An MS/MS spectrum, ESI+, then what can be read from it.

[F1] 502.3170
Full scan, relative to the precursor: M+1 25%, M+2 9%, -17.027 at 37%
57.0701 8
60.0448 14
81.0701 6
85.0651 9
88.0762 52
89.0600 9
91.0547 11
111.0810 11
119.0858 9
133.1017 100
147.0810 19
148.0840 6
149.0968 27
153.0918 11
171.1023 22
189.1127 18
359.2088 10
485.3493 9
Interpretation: Ion formula C29H44NO6+; adduct and structure open. Retention 1.1 min. Energy setting: 35.

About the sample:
Organism or sample type: Vibrio cholerae
Mass spectrometer: Thermo Fusion Orbitrap
Strain: N16961 background
Method: hilic pos
Material: bacterial cells
This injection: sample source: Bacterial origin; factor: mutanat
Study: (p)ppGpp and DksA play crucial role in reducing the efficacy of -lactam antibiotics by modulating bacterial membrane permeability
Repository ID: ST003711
